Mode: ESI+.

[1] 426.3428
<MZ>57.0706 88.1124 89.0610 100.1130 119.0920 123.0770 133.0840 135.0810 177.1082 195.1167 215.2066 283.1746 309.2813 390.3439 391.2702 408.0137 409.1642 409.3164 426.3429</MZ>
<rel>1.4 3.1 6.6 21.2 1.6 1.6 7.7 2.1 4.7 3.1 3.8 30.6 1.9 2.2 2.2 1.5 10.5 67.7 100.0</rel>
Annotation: Composition C21H48NO7+; not identified further. Likely class: Organooxygen compounds. Elutes at 55 s.
Annotated peaks: m/z 426.3429 precursor | m/z 409.3164 C21H45O7+ (loss of NH3) | m/z 283.1746 C12H27O7+ | m/z 89.0610 C4H9O2+

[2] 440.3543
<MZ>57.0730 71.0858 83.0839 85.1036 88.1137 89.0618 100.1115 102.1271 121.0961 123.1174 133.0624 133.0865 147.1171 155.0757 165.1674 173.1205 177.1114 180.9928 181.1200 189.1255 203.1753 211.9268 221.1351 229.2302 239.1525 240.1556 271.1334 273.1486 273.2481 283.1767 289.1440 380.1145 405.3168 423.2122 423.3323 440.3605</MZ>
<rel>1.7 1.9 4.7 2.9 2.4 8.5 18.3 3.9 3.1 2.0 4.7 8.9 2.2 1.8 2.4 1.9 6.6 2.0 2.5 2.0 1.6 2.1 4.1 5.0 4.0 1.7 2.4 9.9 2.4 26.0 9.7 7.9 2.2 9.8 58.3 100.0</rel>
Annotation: Composition C22H50NO7+; not identified further. Likely class: Organooxygen compounds. Elutes at 67 s.
Annotated peaks: m/z 440.3605 precursor | m/z 423.3323 C22H47O7+ (loss of NH3) | m/z 283.1767 C12H27O7+ | m/z 177.1114 C8H17O4+ | m/z 133.0865 C6H13O3+

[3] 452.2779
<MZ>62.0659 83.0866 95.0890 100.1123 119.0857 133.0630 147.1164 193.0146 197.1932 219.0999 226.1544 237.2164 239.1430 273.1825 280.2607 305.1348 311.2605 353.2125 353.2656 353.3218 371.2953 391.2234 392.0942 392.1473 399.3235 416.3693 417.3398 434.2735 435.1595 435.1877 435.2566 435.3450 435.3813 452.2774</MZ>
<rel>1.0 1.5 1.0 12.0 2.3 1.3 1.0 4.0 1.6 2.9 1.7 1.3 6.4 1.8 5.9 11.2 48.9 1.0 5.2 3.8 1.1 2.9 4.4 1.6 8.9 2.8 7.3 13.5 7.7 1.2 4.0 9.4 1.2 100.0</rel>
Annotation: Fragments are those of a lysophosphatidylethanolamine. Mass fits LPE 16:1, C21H42NO7P, as [M+H]+. The chain is known only by its carbons and double bonds. Elutes at 71 s.
Annotated peaks: m/z 452.2774 precursor | m/z 391.2234 C19H36O6P+ (loss of C2H7NO) | m/z 311.2605 C19H35O3+ | m/z 239.1430 C17H19O+ | m/z 119.0857 C9H11+ | m/z 100.1123 C6H14N+

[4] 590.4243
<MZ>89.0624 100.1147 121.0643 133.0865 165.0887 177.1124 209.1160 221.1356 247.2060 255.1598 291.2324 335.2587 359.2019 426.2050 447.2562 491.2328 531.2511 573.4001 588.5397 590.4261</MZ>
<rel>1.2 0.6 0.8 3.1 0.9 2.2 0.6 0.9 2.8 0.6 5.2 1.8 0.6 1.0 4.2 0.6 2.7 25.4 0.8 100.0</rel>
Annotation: Ion C31H60NO9+, likely [M+NH4]+ of C31H56O9; structure open. Likely class: Phenol ethers. Elutes at 84 s.
Annotated peaks: m/z 590.4261 precursor | m/z 573.4001 C31H57O9+ (loss of NH3) | m/z 291.2324 C19H31O2+ | m/z 247.2060 C17H27O+
Structure candidates for C31H56O9 [M+NH4]+, most likely first: 0.43 CCCCCCCCCc1ccc(OCCOCCOCCOCCOCCOCCOCCOCCO)cc1 | 0.11 CCCCCCC(C)(C)c1ccc(OCCOCCOCCOCCOCCOCCOCCOCCO)cc1 | 0.04 CCCCC(CCCC)c1ccc(OCCOCCOCCOCCOCCOCCOCCOCCO)cc1 | 0.04 CCC(C)CCC(CC)c1ccc(OCCOCCOCCOCCOCCOCCOCCOCCO)cc1 | 0.38 something else

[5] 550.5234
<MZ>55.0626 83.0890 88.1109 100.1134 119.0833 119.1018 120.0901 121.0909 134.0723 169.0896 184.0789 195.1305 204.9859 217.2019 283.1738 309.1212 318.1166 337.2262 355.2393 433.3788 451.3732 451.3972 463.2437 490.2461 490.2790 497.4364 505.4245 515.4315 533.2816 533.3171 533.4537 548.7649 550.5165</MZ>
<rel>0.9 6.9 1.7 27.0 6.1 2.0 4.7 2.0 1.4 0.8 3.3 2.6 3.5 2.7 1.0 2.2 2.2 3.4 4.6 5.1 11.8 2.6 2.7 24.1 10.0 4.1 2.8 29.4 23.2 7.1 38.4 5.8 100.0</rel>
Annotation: No annotation. Elutes at 201 s.

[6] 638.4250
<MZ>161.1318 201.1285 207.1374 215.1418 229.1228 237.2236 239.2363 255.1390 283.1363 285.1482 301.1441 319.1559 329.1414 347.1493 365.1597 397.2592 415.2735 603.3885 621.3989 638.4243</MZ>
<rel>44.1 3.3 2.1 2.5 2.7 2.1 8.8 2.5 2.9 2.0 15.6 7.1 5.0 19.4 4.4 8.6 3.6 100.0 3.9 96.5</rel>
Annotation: Ion C35H60NO9+, likely [M+NH4]+ of C35H56O9; structure open. Elutes at 214 s.
Annotated peaks: m/z 638.4243 precursor | m/z 603.3885 C35H55O8+ (loss of H2O + NH3) | m/z 397.2592 C22H37O6+ | m/z 365.1597 C19H25O7+ | m/z 347.1493 C19H23O6+ | m/z 319.1559 C18H23O5+ | m/z 301.1441 C18H21O4+ | m/z 239.2363 C16H31O+ | m/z 161.1318 C12H17+

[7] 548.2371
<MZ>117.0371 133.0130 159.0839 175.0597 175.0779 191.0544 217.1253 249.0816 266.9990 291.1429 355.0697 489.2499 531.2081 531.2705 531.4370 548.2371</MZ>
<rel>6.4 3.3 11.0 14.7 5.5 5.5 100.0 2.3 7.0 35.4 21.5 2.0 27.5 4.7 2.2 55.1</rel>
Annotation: Unknown. Elutes at 228 s.

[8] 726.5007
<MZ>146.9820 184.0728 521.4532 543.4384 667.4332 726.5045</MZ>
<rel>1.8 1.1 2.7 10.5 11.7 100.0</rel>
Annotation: [M+Na]+ of PC 30:1, C38H74NO8P. Elutes at 326 s.
Annotated peaks: m/z 726.5045 precursor | m/z 667.4332 C35H65NaO8P+ (loss of C3H9N) | m/z 146.9820 C2H5NaO4P+

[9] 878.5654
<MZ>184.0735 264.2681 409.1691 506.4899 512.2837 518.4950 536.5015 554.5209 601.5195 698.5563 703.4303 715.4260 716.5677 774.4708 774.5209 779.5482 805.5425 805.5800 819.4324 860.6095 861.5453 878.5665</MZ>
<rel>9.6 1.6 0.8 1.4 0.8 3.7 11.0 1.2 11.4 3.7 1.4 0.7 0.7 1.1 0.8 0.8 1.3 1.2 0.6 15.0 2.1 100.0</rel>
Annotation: [M+H]+ of PC 44:12, C52H80NO8P (rule-based lipid annotation). Only the total of carbons and double bonds is known. Elutes at 334 s.
Annotated peaks: m/z 878.5665 precursor | m/z 861.5453 C52H78O8P+ (loss of NH3) | m/z 774.5209 C48H73NO5P+ | m/z 703.4303 C40H64O8P+ | m/z 601.5195 C39H69O4+ | m/z 536.5015 C34H66NO3+ | m/z 518.4950 C34H64NO2+ | m/z 512.2837 C33H38NO4+ | m/z 264.2681 C18H34N+ | m/z 184.0735 C5H15NO4P+

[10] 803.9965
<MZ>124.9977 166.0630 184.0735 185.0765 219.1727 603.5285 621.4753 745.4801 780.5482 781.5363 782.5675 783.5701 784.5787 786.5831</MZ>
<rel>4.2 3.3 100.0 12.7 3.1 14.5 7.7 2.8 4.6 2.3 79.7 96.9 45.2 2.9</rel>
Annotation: No confident match or formula. Elutes at 365 s.

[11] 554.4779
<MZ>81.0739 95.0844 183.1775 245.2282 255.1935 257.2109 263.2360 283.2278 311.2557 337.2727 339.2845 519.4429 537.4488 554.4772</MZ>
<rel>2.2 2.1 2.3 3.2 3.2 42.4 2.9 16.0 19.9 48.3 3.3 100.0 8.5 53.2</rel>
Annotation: Lipid: DG 12:0_18:2 (C33H60O5, [M+NH4]+). Double-bond positions are not determined. Elutes at 380 s.
Annotated peaks: m/z 554.4772 precursor | m/z 519.4429 C33H59O4+ (loss of H2O + NH3) | m/z 337.2727 C21H37O3+ | m/z 283.2278 C17H31O3+ | m/z 257.2109 C15H29O3+

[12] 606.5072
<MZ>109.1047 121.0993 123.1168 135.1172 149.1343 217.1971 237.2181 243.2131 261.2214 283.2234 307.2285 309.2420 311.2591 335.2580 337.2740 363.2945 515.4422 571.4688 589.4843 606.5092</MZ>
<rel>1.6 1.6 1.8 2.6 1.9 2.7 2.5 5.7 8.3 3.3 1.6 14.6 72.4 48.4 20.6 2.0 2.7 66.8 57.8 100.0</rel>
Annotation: DG 16:1_18:3, C37H64O5, [M+NH4]+; diacylglycerol by its class-specific fragments. Elutes at 403 s.
Annotated peaks: m/z 606.5092 precursor | m/z 589.4843 C37H65O5+ (loss of NH3) | m/z 337.2740 C21H37O3+ | m/z 335.2580 C21H35O3+ | m/z 311.2591 C19H35O3+ | m/z 309.2420 C19H33O3+ | m/z 261.2214 C18H29O+ | m/z 243.2131 C18H27+

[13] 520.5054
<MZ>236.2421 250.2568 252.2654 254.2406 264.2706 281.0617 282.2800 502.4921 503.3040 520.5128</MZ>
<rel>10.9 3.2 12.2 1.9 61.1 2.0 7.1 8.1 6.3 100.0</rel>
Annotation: Composition C34H66NO2+; not identified further. Likely class: Sphingolipids. Elutes at 408 s.
Annotated peaks: m/z 520.5128 precursor | m/z 282.2800 C18H36NO+ | m/z 264.2706 C18H34N+

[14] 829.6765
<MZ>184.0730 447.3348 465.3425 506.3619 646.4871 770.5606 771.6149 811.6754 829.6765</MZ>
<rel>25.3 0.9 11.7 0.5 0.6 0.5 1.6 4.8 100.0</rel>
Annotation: Ion C47H94N2O7P+, likely [M+H]+ of C47H93N2O7P; structure open. Elutes at 415 s.
Annotated peaks: m/z 829.6765 precursor | m/z 811.6754 C47H92N2O6P+ (loss of H2O) | m/z 184.0730 C5H15NO4P+

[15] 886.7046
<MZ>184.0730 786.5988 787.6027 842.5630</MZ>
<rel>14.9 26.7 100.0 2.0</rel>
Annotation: Not annotated. Elutes at 415 s.

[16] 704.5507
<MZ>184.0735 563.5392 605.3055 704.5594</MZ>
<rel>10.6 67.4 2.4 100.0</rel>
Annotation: Composition C39H79NO7P+; not identified further. Likely class: Glycerophospholipids. Elutes at 432 s.
Annotated peaks: m/z 704.5594 precursor | m/z 563.5392 C37H71O3+ | m/z 184.0735 C5H15NO4P+

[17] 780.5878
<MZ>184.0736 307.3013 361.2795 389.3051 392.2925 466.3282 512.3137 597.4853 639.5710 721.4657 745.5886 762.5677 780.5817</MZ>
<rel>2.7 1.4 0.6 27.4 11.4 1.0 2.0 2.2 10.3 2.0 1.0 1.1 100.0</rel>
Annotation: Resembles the [M+H]+ spectrum of PE O-40:7 (m/z 776.5589); the precursor differs by +H4. That gives C45H82NO7P ([M+H]+). The formula is firmer than the structure. Elutes at 460 s.
Annotated peaks: m/z 639.5710 C43H75O3+ | m/z 512.3137 C27H47NO6P+ | m/z 466.3282 C23H49NO6P+ | m/z 392.2925 C20H43NO4P+ | m/z 389.3051 C25H41O3+ | m/z 307.3013 C21H39O+ | m/z 184.0736 C5H15NO4P+

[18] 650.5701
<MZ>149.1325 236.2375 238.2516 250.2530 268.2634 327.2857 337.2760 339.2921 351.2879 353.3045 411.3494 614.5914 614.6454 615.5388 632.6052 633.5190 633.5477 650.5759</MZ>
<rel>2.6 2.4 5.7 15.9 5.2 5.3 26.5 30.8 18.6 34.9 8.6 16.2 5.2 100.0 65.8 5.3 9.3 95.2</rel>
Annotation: diacylglycerol; DG 37:3; C40H72O5; [M+NH4]+. Only the total of carbons and double bonds is known. Elutes at 476 s.
Annotated peaks: m/z 650.5759 precursor | m/z 633.5477 C40H73O5+ (loss of NH3) | m/z 615.5388 C40H71O4+ (loss of H2O + NH3) | m/z 411.3494 C25H47O4+ | m/z 353.3045 C22H41O3+ | m/z 351.2879 C22H39O3+ | m/z 339.2921 C21H39O3+ | m/z 337.2760 C21H37O3+ | m/z 268.2634 C17H34NO+ | m/z 250.2530 C17H32N+

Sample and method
Source: Homo sapiens
This injection: method: reversed-phase LC-MS, positive mode, QTOF; clinical group: scleroderma, low risk of PAH; material: plasma; treatment: rest
Dataset: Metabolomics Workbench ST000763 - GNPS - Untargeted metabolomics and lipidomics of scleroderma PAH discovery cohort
